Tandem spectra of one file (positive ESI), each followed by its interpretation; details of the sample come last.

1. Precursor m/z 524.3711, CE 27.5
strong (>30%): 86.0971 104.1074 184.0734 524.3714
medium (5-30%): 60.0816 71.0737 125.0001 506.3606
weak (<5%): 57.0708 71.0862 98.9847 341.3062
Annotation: Level 3: LPC 18:0 | C26H54NO7P | [M+H]+. Branching and the place of the chain on the backbone are not determined.
Assigned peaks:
524.3714 C26H55NO7P+ precursor
506.3606 C26H53NO6P+ (loss of H2O)
184.0734 C5H15NO4P+
125.0001 C2H6O4P+
104.1074 C5H14NO+
86.0971 C5H12N+
60.0816 C3H10N+

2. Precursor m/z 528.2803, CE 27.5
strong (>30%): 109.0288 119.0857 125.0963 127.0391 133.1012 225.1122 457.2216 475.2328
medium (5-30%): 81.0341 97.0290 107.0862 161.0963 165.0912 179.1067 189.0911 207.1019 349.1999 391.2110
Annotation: Likely formula C26H38O10 ([M+NH4]+, ion C26H42NO10+).
Assigned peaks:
475.2328 C26H35O8+ (loss of 2 H2O + NH3)
457.2216 C26H33O7+ (loss of H9NO3)
391.2110 C22H31O6+ (loss of C4H11NO4)
225.1122 C12H17O4+
207.1019 C12H15O3+
189.0911 C12H13O2+
179.1067 C11H15O2+
165.0912 C10H13O2+
161.0963 C11H13O+
133.1012 C10H13+
127.0391 C6H7O3+
125.0963 C8H13O+
119.0857 C9H11+
109.0288 C6H5O2+
107.0862 C8H11+
97.0290 C5H5O2+
81.0341 C5H5O+

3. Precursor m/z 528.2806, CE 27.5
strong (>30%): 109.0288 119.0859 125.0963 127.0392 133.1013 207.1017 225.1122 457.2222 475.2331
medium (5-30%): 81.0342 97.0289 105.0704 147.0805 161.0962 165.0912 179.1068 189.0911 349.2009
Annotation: Likely formula C26H38O10 ([M+NH4]+, ion C26H42NO10+).
Assigned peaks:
475.2331 C26H35O8+ (loss of 2 H2O + NH3)
457.2222 C26H33O7+ (loss of H9NO3)
349.2009 C20H29O5+ (loss of C6H13NO5)
225.1122 C12H17O4+
207.1017 C12H15O3+
189.0911 C12H13O2+
179.1068 C11H15O2+
165.0912 C10H13O2+
161.0962 C11H13O+
147.0805 C10H11O+
133.1013 C10H13+
127.0392 C6H7O3+
125.0963 C8H13O+
119.0859 C9H11+
109.0288 C6H5O2+
105.0704 C8H9+
97.0289 C5H5O2+
81.0342 C5H5O+

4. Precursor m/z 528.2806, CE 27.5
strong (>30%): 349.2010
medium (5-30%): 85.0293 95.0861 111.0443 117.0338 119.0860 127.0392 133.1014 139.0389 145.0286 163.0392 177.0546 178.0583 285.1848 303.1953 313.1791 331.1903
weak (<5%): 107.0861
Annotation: Likely formula C26H38O10 ([M+NH4]+, ion C26H42NO10+).
Assigned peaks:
349.2010 C20H29O5+ (loss of C6H13NO5)
331.1903 C20H27O4+ (loss of C6H15NO6)
303.1953 C19H27O3+
285.1848 C19H25O2+
177.0546 C10H9O3+
163.0392 C9H7O3+
145.0286 C9H5O2+
139.0389 C7H7O3+
133.1014 C10H13+
127.0392 C6H7O3+
119.0860 C9H11+
117.0338 C8H5O+
111.0443 C6H7O2+
107.0861 C8H11+
95.0861 C7H11+
85.0293 C4H5O2+

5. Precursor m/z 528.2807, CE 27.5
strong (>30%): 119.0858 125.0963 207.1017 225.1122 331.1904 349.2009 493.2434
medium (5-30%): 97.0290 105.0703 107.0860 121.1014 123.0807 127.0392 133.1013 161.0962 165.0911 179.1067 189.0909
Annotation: Likely formula C26H38O10 ([M+NH4]+, ion C26H42NO10+).
Assigned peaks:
493.2434 C26H37O9+ (loss of H2O + NH3)
349.2009 C20H29O5+ (loss of C6H13NO5)
331.1904 C20H27O4+ (loss of C6H15NO6)
225.1122 C12H17O4+
207.1017 C12H15O3+
189.0909 C12H13O2+
179.1067 C11H15O2+
165.0911 C10H13O2+
161.0962 C11H13O+
133.1013 C10H13+
127.0392 C6H7O3+
125.0963 C8H13O+
123.0807 C8H11O+
121.1014 C9H13+
119.0858 C9H11+
107.0860 C8H11+
105.0703 C8H9+
97.0290 C5H5O2+

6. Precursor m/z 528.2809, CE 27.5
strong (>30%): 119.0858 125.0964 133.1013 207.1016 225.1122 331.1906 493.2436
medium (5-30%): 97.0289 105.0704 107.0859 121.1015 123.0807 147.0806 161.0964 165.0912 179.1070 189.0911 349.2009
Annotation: Likely formula C26H38O10 ([M+NH4]+, ion C26H42NO10+).
Assigned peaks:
493.2436 C26H37O9+ (loss of H2O + NH3)
349.2009 C20H29O5+ (loss of C6H13NO5)
331.1906 C20H27O4+ (loss of C6H15NO6)
225.1122 C12H17O4+
207.1016 C12H15O3+
189.0911 C12H13O2+
179.1070 C11H15O2+
165.0912 C10H13O2+
161.0964 C11H13O+
147.0806 C10H11O+
133.1013 C10H13+
125.0964 C8H13O+
123.0807 C8H11O+
121.1015 C9H13+
119.0858 C9H11+
107.0859 C8H11+
105.0704 C8H9+
97.0289 C5H5O2+

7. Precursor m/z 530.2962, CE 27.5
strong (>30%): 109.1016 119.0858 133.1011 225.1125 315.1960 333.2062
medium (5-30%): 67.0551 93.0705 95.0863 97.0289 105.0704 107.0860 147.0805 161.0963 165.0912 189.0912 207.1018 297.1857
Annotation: Likely formula C26H40O10 ([M+NH4]+, ion C26H44NO10+).
Assigned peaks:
333.2062 C20H29O4+ (loss of C6H15NO6)
225.1125 C12H17O4+
207.1018 C12H15O3+
189.0912 C12H13O2+
165.0912 C10H13O2+
161.0963 C11H13O+
147.0805 C10H11O+
133.1011 C10H13+
119.0858 C9H11+
109.1016 C8H13+
107.0860 C8H11+
105.0704 C8H9+
97.0289 C5H5O2+
95.0863 C7H11+
93.0705 C7H9+
67.0551 C5H7+

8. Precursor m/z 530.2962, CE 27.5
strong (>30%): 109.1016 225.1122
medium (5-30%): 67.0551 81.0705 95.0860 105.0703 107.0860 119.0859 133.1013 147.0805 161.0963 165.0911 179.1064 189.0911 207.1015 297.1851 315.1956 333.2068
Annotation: Likely formula C26H40O10 ([M+NH4]+, ion C26H44NO10+).
Assigned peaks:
333.2068 C20H29O4+ (loss of C6H15NO6)
225.1122 C12H17O4+
207.1015 C12H15O3+
189.0911 C12H13O2+
179.1064 C11H15O2+
165.0911 C10H13O2+
161.0963 C11H13O+
147.0805 C10H11O+
133.1013 C10H13+
119.0859 C9H11+
109.1016 C8H13+
107.0860 C8H11+
105.0703 C8H9+
95.0860 C7H11+
81.0705 C6H9+
67.0551 C5H7+

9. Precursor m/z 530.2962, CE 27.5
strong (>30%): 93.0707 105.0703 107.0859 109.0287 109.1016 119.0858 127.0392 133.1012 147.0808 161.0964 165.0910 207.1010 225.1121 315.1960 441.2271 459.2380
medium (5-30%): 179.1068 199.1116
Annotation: Likely formula C26H40O10 ([M+NH4]+, ion C26H44NO10+).
Assigned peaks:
459.2380 C26H35O7+ (loss of H9NO3)
441.2271 C26H33O6+ (loss of H11NO4)
225.1121 C12H17O4+
199.1116 C14H15O+
179.1068 C11H15O2+
165.0910 C10H13O2+
161.0964 C11H13O+
147.0808 C10H11O+
133.1012 C10H13+
127.0392 C6H7O3+
119.0858 C9H11+
109.1016 C8H13+
109.0287 C6H5O2+
107.0859 C8H11+
105.0703 C8H9+
93.0707 C7H9+

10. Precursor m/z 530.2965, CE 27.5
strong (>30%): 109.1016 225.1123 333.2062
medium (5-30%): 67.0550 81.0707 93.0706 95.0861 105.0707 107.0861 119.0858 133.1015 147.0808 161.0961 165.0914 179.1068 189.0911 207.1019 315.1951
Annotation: Likely formula C26H40O10 ([M+NH4]+, ion C26H44NO10+).
Assigned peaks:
333.2062 C20H29O4+ (loss of C6H15NO6)
225.1123 C12H17O4+
207.1019 C12H15O3+
189.0911 C12H13O2+
179.1068 C11H15O2+
165.0914 C10H13O2+
161.0961 C11H13O+
147.0808 C10H11O+
133.1015 C10H13+
119.0858 C9H11+
109.1016 C8H13+
107.0861 C8H11+
105.0707 C8H9+
95.0861 C7H11+
93.0706 C7H9+
81.0707 C6H9+
67.0550 C5H7+

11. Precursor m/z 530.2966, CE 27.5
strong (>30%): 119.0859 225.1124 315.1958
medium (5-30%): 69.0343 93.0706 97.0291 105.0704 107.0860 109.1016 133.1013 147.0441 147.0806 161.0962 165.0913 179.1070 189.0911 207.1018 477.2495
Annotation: Likely formula C26H40O10 ([M+NH4]+, ion C26H44NO10+).
Assigned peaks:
477.2495 C26H37O8+ (loss of 2 H2O + NH3)
225.1124 C12H17O4+
207.1018 C12H15O3+
189.0911 C12H13O2+
179.1070 C11H15O2+
165.0913 C10H13O2+
161.0962 C11H13O+
147.0806 C10H11O+
147.0441 C9H7O2+
133.1013 C10H13+
119.0859 C9H11+
109.1016 C8H13+
107.0860 C8H11+
105.0704 C8H9+
97.0291 C5H5O2+
93.0706 C7H9+
69.0343 C4H5O+

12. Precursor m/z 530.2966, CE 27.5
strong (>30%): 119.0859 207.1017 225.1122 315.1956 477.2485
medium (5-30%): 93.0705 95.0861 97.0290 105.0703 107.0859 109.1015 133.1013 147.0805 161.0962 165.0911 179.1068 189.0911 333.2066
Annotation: Likely formula C26H40O10 ([M+NH4]+, ion C26H44NO10+).
Assigned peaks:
477.2485 C26H37O8+ (loss of 2 H2O + NH3)
333.2066 C20H29O4+ (loss of C6H15NO6)
225.1122 C12H17O4+
207.1017 C12H15O3+
189.0911 C12H13O2+
179.1068 C11H15O2+
165.0911 C10H13O2+
161.0962 C11H13O+
147.0805 C10H11O+
133.1013 C10H13+
119.0859 C9H11+
109.1015 C8H13+
107.0859 C8H11+
105.0703 C8H9+
97.0290 C5H5O2+
95.0861 C7H11+
93.0705 C7H9+

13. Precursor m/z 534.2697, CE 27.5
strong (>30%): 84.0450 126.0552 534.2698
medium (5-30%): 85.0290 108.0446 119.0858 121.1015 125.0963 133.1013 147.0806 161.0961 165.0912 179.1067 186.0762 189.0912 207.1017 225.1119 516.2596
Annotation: Best ion formula, uncertain: C28H40NO9+.
Assigned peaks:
534.2698 C28H40NO9+ precursor
516.2596 C28H38NO8+ (loss of H2O)
225.1119 C12H17O4+
207.1017 C12H15O3+
189.0912 C12H13O2+
186.0762 C8H12NO4+
179.1067 C11H15O2+
165.0912 C10H13O2+
161.0961 C11H13O+
147.0806 C10H11O+
133.1013 C10H13+
126.0552 C6H8NO2+
125.0963 C8H13O+
121.1015 C9H13+
119.0858 C9H11+
108.0446 C6H6NO+
85.0290 C4H5O2+
84.0450 C4H6NO+

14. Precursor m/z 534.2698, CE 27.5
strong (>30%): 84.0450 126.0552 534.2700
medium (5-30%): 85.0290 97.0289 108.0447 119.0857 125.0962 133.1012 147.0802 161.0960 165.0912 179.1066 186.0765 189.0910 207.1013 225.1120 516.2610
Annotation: Best ion formula, uncertain: C28H40NO9+.
Assigned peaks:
534.2700 C28H40NO9+ precursor
516.2610 C28H38NO8+ (loss of H2O)
225.1120 C12H17O4+
207.1013 C12H15O3+
189.0910 C12H13O2+
186.0765 C8H12NO4+
179.1066 C11H15O2+
165.0912 C10H13O2+
161.0960 C11H13O+
147.0802 C10H11O+
133.1012 C10H13+
126.0552 C6H8NO2+
125.0962 C8H13O+
119.0857 C9H11+
108.0447 C6H6NO+
97.0289 C5H5O2+
85.0290 C4H5O2+
84.0450 C4H6NO+

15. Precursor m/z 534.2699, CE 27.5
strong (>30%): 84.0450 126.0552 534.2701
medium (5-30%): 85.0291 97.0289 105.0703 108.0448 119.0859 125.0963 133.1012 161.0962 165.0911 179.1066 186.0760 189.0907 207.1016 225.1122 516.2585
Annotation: Best ion formula, uncertain: C28H40NO9+.
Assigned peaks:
534.2701 C28H40NO9+ precursor
516.2585 C28H38NO8+ (loss of H2O)
225.1122 C12H17O4+
207.1016 C12H15O3+
189.0907 C12H13O2+
186.0760 C8H12NO4+
179.1066 C11H15O2+
165.0911 C10H13O2+
161.0962 C11H13O+
133.1012 C10H13+
126.0552 C6H8NO2+
125.0963 C8H13O+
119.0859 C9H11+
108.0448 C6H6NO+
105.0703 C8H9+
97.0289 C5H5O2+
85.0291 C4H5O2+
84.0450 C4H6NO+

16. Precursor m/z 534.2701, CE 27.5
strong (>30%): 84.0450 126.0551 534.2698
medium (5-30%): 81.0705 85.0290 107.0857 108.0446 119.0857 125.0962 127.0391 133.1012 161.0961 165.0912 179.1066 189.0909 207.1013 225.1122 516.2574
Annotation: Best ion formula, uncertain: C28H40NO9+.
Assigned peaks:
534.2698 C28H40NO9+ precursor
225.1122 C12H17O4+
207.1013 C12H15O3+
189.0909 C12H13O2+
179.1066 C11H15O2+
165.0912 C10H13O2+
161.0961 C11H13O+
133.1012 C10H13+
127.0391 C6H7O3+
126.0551 C6H8NO2+
125.0962 C8H13O+
119.0857 C9H11+
108.0446 C6H6NO+
107.0857 C8H11+
85.0290 C4H5O2+
84.0450 C4H6NO+
81.0705 C6H9+

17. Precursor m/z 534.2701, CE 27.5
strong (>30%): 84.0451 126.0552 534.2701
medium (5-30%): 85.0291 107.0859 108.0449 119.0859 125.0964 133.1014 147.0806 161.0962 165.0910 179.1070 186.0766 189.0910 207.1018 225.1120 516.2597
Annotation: Best ion formula, uncertain: C28H40NO9+.
Assigned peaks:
534.2701 C28H40NO9+ precursor
516.2597 C28H38NO8+ (loss of H2O)
225.1120 C12H17O4+
207.1018 C12H15O3+
189.0910 C12H13O2+
186.0766 C8H12NO4+
179.1070 C11H15O2+
165.0910 C10H13O2+
161.0962 C11H13O+
147.0806 C10H11O+
133.1014 C10H13+
126.0552 C6H8NO2+
125.0964 C8H13O+
119.0859 C9H11+
108.0449 C6H6NO+
107.0859 C8H11+
85.0291 C4H5O2+
84.0451 C4H6NO+

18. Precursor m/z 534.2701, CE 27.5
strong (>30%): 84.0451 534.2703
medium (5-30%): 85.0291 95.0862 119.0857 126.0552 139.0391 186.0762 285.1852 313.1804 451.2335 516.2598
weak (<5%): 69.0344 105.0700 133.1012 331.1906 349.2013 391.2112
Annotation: Best ion formula, uncertain: C28H40NO9+.
Assigned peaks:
534.2703 C28H40NO9+ precursor
516.2598 C28H38NO8+ (loss of H2O)
451.2335 C24H35O8+ (loss of C4H5NO)
391.2112 C22H31O6+ (loss of C6H9NO3)
349.2013 C20H29O5+ (loss of C8H11NO4)
331.1906 C20H27O4+
313.1804 C20H25O3+
285.1852 C19H25O2+
186.0762 C8H12NO4+
139.0391 C7H7O3+
133.1012 C10H13+
126.0552 C6H8NO2+
119.0857 C9H11+
105.0700 C8H9+
95.0862 C7H11+
85.0291 C4H5O2+
84.0451 C4H6NO+
69.0344 C4H5O+

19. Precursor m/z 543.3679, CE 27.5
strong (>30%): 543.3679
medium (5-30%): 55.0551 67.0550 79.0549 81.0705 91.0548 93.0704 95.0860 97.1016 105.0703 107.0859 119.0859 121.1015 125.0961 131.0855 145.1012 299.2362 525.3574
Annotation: Ion formula C33H51O6+; adduct and structure open.
Assigned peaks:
543.3679 C33H51O6+ precursor
525.3574 C33H49O5+ (loss of H2O)
145.1012 C11H13+
131.0855 C10H11+
125.0961 C8H13O+
121.1015 C9H13+
119.0859 C9H11+
107.0859 C8H11+
105.0703 C8H9+
97.1016 C7H13+
95.0860 C7H11+
93.0704 C7H9+
91.0548 C7H7+
81.0705 C6H9+
79.0549 C6H7+
67.0550 C5H7+
55.0551 C4H7+

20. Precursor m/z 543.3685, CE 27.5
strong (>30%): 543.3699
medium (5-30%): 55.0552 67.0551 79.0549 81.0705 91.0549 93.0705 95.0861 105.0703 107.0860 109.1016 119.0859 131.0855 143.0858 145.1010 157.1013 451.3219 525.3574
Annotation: Ion formula C33H51O6+; adduct and structure open.
Assigned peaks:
543.3699 C33H51O6+ precursor
525.3574 C33H49O5+ (loss of H2O)
451.3219 C30H43O3+ (loss of C3H8O3)
157.1013 C12H13+
145.1010 C11H13+
143.0858 C11H11+
131.0855 C10H11+
119.0859 C9H11+
109.1016 C8H13+
107.0860 C8H11+
105.0703 C8H9+
95.0861 C7H11+
93.0705 C7H9+
91.0549 C7H7+
81.0705 C6H9+
79.0549 C6H7+
67.0551 C5H7+
55.0552 C4H7+

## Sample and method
Organism listed for the study: Solidago canadensis
MS platform: Q Exactive
Dataset: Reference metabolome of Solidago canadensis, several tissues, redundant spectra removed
